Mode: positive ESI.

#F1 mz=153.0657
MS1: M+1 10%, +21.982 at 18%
70.066 -> I=1
74.024 -> I=36 C2H4NO2+ (loss of C5H5N)
75.028 -> I=1
78.968 -> I=1
81.045 -> I=1
84.081 -> I=3
88.040 -> I=1
89.048 -> I=1
95.061 -> I=1
106.040 -> I=1
107.061 -> I=1
108.081 -> I=1
123.055 -> I=1
124.076 -> I=1
125.071 -> I=2 C6H9N2O+ (loss of CO)
126.091 -> I=5
134.054 -> I=1
134.060 -> I=1
135.056 -> I=1
136.039 -> I=1
136.050 -> I=1
136.076 -> I=1
137.071 -> I=1
151.050 -> I=1
151.081 -> I=18
151.087 -> I=3
151.123 -> I=7
153.066 -> I=100 precursor
Annotation: Composition C7H9N2O2+; not identified further. Possibly formed in the source. Confidence 0.96. Retention 4.0 min. Collision energy 30.

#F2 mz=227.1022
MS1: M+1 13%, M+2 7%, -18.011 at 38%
70.066 -> I=100 C4H8N+ (loss of C6H7NO4)
71.069 -> I=5
72.081 -> I=3
74.024 -> I=5 C2H4NO2+ (loss of C8H11NO2)
84.045 -> I=19 C4H6NO+ (loss of C6H9NO3)
86.097 -> I=4
92.062 -> I=6
109.076 -> I=6 C6H9N2+ (loss of C4H6O4)
112.051 -> I=4
116.071 -> I=10 C5H10NO2+ (loss of C5H5NO2)
130.086 -> I=7 C6H12NO2+ (loss of C4H3NO2)
136.076 -> I=11 C8H10NO+ (loss of C2H5NO3)
141.102 -> I=4
149.107 -> I=5 C9H13N2+ (loss of CH2O4)
180.113 -> I=39
181.097 -> I=76 C9H13N2O2+ (loss of CH2O2)
182.081 -> I=3
182.100 -> I=8
199.086 -> I=27
200.090 -> I=4
209.071 -> I=3
209.092 -> I=70 C10H13N2O3+ (loss of H2O)
209.128 -> I=8
210.087 -> I=10
210.095 -> I=7
211.107 -> I=9
212.037 -> I=9
227.102 -> I=19 precursor
Annotation: Composition C10H15N2O4+; not identified further. Class: Carboxylic acids and derivatives. Confidence 1.00. Retention 4.0 min. Collision energy 30.

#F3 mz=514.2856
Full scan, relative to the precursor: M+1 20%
70.066 -> I=45 C4H8N+
71.069 -> I=2
72.081 -> I=28 C4H10N+
73.085 -> I=1
86.097 -> I=7 C5H12N+
89.108 -> I=2
110.071 -> I=2
116.071 -> I=5 C5H10NO2+
120.081 -> I=2
129.102 -> I=2
132.102 -> I=8 C6H14NO2+
159.076 -> I=4
166.086 -> I=2
183.149 -> I=3
187.071 -> I=10 C7H11N2O4+
187.107 -> I=1
197.128 -> I=1
213.123 -> I=4
215.139 -> I=1
229.154 -> I=100 C11H21N2O3+
230.158 -> I=12
241.118 -> I=2
269.106 -> I=1
270.108 -> I=1
Annotation: Composition C23H40N5O8+; not identified further. Confidence 0.99. Retention 4.1 min. Collision energy 30.

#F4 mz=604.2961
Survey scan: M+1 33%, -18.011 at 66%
70.066 -> I=100 C4H8N+
71.069 -> I=5
72.081 -> I=86 C4H10N+
86.097 -> I=11 C5H12N+
89.108 -> I=9 C4H13N2+
116.071 -> I=27 C5H10NO2+
132.102 -> I=8 C6H14NO2+
136.076 -> I=40 C8H10NO+
169.133 -> I=46 C9H17N2O+
197.128 -> I=44 C10H17N2O2+
201.123 -> I=6 C9H17N2O3+
213.123 -> I=6 C10H17N2O3+
227.102 -> I=70 C10H15N2O4+
228.106 -> I=7
229.118 -> I=11 C10H17N2O4+
229.154 -> I=10 C11H21N2O3+
233.128 -> I=65 C13H17N2O2+
234.132 -> I=7
245.113 -> I=7 C10H17N2O5+
261.123 -> I=100 C14H17N2O3+
262.126 -> I=16
293.113 -> I=12
326.170 -> I=63 C15H24N3O5+
327.134 -> I=8 C18H19N2O4+
327.174 -> I=11
360.191 -> I=19 C19H26N3O4+
461.239 -> I=12 C23H33N4O6+ (loss of C6H9NO3)
489.234 -> I=9 C24H33N4O7+ (loss of C5H9NO2)
Annotation: C29H42N5O9+; most likely C29H41N5O9 as [M+H]+. No structure assigned. Class: Polypeptides. Confidence 0.97. Retention 4.1 min. Collision energy 30.
Candidates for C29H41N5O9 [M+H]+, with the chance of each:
- 0.56 beta-casochemotide-1, CC(C)C(NC(=O)C1CCCN1C(=O)C(N)Cc1ccc(O)cc1)C(=O)NC(CCC(=O)O)C(=O)N1CCCC1C(=O)O
- 0.44 other

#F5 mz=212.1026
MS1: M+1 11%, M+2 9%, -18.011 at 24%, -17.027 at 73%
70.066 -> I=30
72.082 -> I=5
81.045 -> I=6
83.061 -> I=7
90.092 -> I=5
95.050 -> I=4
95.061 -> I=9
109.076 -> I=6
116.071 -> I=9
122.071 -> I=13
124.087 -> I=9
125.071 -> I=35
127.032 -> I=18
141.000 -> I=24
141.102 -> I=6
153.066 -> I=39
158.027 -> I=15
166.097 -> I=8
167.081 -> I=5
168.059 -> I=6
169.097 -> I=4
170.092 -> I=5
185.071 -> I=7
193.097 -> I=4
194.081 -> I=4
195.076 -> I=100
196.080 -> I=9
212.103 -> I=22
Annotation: Unknown. Retention 4.0 min. Collision energy 30.

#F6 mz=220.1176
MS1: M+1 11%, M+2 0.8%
60.045 -> I=15 C2H6NO+ (loss of C7H12O4)
72.045 -> I=7 C3H6NO+ (loss of C6H12O4)
72.081 -> I=9 C4H10N+ (loss of C5H8O5)
74.061 -> I=21 C3H8NO+ (loss of C6H10O4)
85.065 -> I=5 C5H9O+ (loss of C4H9NO4)
86.097 -> I=14 C5H12N+ (loss of C4H6O5)
90.055 -> I=100 C3H8NO2+ (loss of C6H10O3)
91.059 -> I=4
98.024 -> I=6 C4H4NO2+ (loss of C5H14O3)
103.076 -> I=9 C5H11O2+ from *C(O)C(C)(C)CO
114.083 -> I=6
116.034 -> I=15 C4H6NO3+ from *C(=O)NCCC(=O)O
118.086 -> I=7 C5H12NO2+ (loss of C4H6O3)
124.076 -> I=7 C7H10NO+ (loss of C2H8O4)
130.065 -> I=4 C9H8N+ (loss of H10O5)
132.011 -> I=3
132.102 -> I=13 C6H14NO2+ (loss of C3H4O3)
142.086 -> I=5 C7H12NO2+ (loss of C2H6O3)
158.060 -> I=8
173.128 -> I=13
174.112 -> I=3
175.044 -> I=3
175.086 -> I=53
184.097 -> I=22 C9H14NO3+ (loss of 2 H2O)
202.097 -> I=12
202.107 -> I=31 C9H16NO4+ (loss of H2O)
203.110 -> I=4
220.118 -> I=27 precursor
Annotation: [M+H]+ of C9H17NO5: pantothenic acid, CC(C)(CO)C(O)C(=O)NCCC(=O)O. Confidence 0.92. Retention 4.0 min. Collision energy 30.
Candidates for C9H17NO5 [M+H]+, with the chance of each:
- 0.92 pantothenic acid, CC(C)(CO)C(O)C(=O)NCCC(=O)O
- 0.08 other

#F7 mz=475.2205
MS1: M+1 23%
56.050 -> I=1
70.066 -> I=61 C4H8N+
71.069 -> I=3
72.081 -> I=3
86.097 -> I=8 C5H12N+
89.108 -> I=2
104.053 -> I=2
116.071 -> I=3
120.081 -> I=1
132.102 -> I=7 C6H14NO2+
133.061 -> I=2
146.027 -> I=2
153.066 -> I=1
171.076 -> I=17 C7H11N2O3+
172.079 -> I=1
180.102 -> I=2
183.149 -> I=4
184.075 -> I=2
198.058 -> I=1
211.107 -> I=3
215.139 -> I=2
219.079 -> I=14
229.097 -> I=3
229.154 -> I=100 C11H21N2O3+
230.158 -> I=11
234.061 -> I=2
247.074 -> I=2
356.159 -> I=2
Annotation: Composition C20H35N4O7S+; not identified further. Confidence 1.00. Retention 4.0 min. Collision energy 30.

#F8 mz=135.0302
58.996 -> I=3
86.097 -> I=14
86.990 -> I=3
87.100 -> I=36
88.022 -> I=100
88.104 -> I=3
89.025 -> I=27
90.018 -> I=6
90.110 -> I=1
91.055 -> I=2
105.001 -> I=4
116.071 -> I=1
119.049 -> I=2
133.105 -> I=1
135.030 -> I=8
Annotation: Unassigned. Retention 4.0 min. Collision energy 30.

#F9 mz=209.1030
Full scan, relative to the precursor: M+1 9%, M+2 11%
70.066 -> I=15 C4H8N+ (loss of C5H5N3O2)
82.053 -> I=3
84.045 -> I=5 C4H6NO+ (loss of C5H7N3O)
87.044 -> I=2 C4H7O2+ (loss of C5H6N4)
100.022 -> I=1
110.071 -> I=19 C5H8N3+ (loss of C4H5NO2)
120.081 -> I=16 C8H10N+ (loss of CH3N3O2)
121.084 -> I=2
124.076 -> I=2 C7H10NO+ (loss of C2H3N3O)
132.011 -> I=1
136.087 -> I=15 C7H10N3+ (loss of C2H3NO2)
137.090 -> I=1
138.066 -> I=3 C6H8N3O+ (loss of C3H5NO)
146.027 -> I=2
162.091 -> I=2
164.082 -> I=8 C8H10N3O+ (loss of CH3NO)
164.118 -> I=1
165.066 -> I=5 C8H9N2O2+ (loss of CH4N2)
166.061 -> I=14 C7H8N3O2+ (loss of C2H5N)
166.086 -> I=4
181.097 -> I=5
181.108 -> I=26 C8H13N4O+ (loss of CO)
182.092 -> I=3 C8H12N3O2+ (loss of HCN)
182.111 -> I=3
192.076 -> I=9 C9H10N3O2+ (loss of NH3)
193.061 -> I=4
207.113 -> I=2
209.103 -> I=100 precursor
Annotation: Composition C9H13N4O2+; not identified further. Class: Carboxylic acids and derivatives. Confidence 1.00. Retention 4.1 min. Collision energy 30.

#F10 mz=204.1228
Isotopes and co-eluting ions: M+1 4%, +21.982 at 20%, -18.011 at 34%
56.050 -> I=3
60.045 -> I=4
70.066 -> I=3
72.081 -> I=15 C4H10N+ (loss of C5H8O4)
86.097 -> I=3
88.040 -> I=3
100.022 -> I=12
102.055 -> I=4
112.112 -> I=15 C7H14N+ (loss of C2H4O4)
117.037 -> I=3
123.079 -> I=12
126.055 -> I=3
130.086 -> I=3
132.011 -> I=3
141.066 -> I=11
146.027 -> I=25
156.048 -> I=7
157.097 -> I=4
158.117 -> I=100 C8H16NO2+ (loss of CH2O2)
159.076 -> I=4
159.121 -> I=9
160.042 -> I=14
184.096 -> I=3
185.092 -> I=3
186.058 -> I=3
202.107 -> I=9
202.180 -> I=6
204.123 -> I=7 precursor
Annotation: Composition C9H18NO4+; not identified further. Class: Carboxylic acids and derivatives. Confidence 1.00. Retention 4.1 min. Collision energy 30.

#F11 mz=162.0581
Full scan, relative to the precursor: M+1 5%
59.991 -> I=3
70.066 -> I=6 C4H8N+ (loss of C2H4O2S)
74.007 -> I=3
74.052 -> I=4
82.066 -> I=4
84.045 -> I=8 C4H6NO+ (loss of C2H6OS)
88.022 -> I=6 C3H6NS+ (loss of C3H6O2)
88.040 -> I=5 C3H6NO2+ (loss of C3H6S)
91.032 -> I=12
100.076 -> I=100 C5H10NO+ (loss of CH2OS)
101.079 -> I=9
102.055 -> I=7 C4H8NO2+ (loss of C2H4S)
102.985 -> I=4
114.037 -> I=30 C5H8NS+ (loss of CH4O2)
114.083 -> I=7
115.041 -> I=5
116.017 -> I=4
116.044 -> I=16
116.053 -> I=54 C5H10NS+ (loss of CH2O2)
117.047 -> I=70
117.978 -> I=8
118.032 -> I=10 C4H8NOS+ (loss of C2H4O)
119.036 -> I=3
120.011 -> I=22 C3H6NO2S+ (loss of C3H6)
120.081 -> I=16
145.032 -> I=10 C6H9O2S+ (loss of NH3)
160.043 -> I=13
162.058 -> I=68 precursor
Annotation: C6H12NO2S+; most likely C6H11NO2S as [M+H]+. No structure assigned. Class: Carboxylic acids and derivatives. Confidence 0.92. Retention 4.0 min. Collision energy 30.

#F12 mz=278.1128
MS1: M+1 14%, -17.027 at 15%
70.066 -> I=15 C4H8N+
72.081 -> I=3
85.040 -> I=11 C3H5N2O+ (loss of C10H11NO3)
86.097 -> I=3
107.049 -> I=11 C7H7O+ (loss of C6H9N3O3)
114.055 -> I=5 C5H8NO2+ (loss of C8H8N2O2)
116.071 -> I=86 C5H10NO2+ (loss of C8H6N2O2)
120.081 -> I=4 C8H10N+ (loss of C5H6N2O4)
122.071 -> I=3
136.076 -> I=85 C8H10NO+ (loss of C5H6N2O3)
140.973 -> I=2
145.124 -> I=3
146.060 -> I=11 C9H8NO+ (loss of C4H8N2O3)
147.044 -> I=4
149.023 -> I=2
156.077 -> I=10 C6H10N3O2+ (loss of C7H6O2)
163.086 -> I=15 C9H11N2O+ (loss of C4H5NO3)
173.038 -> I=45
174.055 -> I=5 C10H8NO2+ (loss of C3H8N2O2)
191.081 -> I=52 C10H11N2O2+ (loss of C3H5NO2)
192.085 -> I=7
219.076 -> I=39 C11H11N2O3+ (loss of C2H5NO)
220.080 -> I=5
220.107 -> I=5
231.113 -> I=2
261.086 -> I=100 C13H13N2O4+ (loss of NH3)
262.090 -> I=16
276.133 -> I=2
Annotation: C13H16N3O4+; most likely C13H15N3O4 as [M+H]+. No structure assigned. Confidence 0.96. Retention 4.1 min. Collision energy 30.
Candidates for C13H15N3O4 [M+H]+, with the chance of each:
- 0.16 NC(=O)CC1NC(=O)C(Cc2ccc(O)cc2)NC1=O (in silico)
- 0.84 other

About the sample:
Sample origin: Mus musculus gut microbiota
Acquired on: Thermo Q Exactive Orbitrap
Dose: 4 g/L
Treatment: 13C-cellulose
Time: 24 h
Material: culture medium of fecal microbiota
Method: HILIC positive mode
This injection: matrix: Media
Project: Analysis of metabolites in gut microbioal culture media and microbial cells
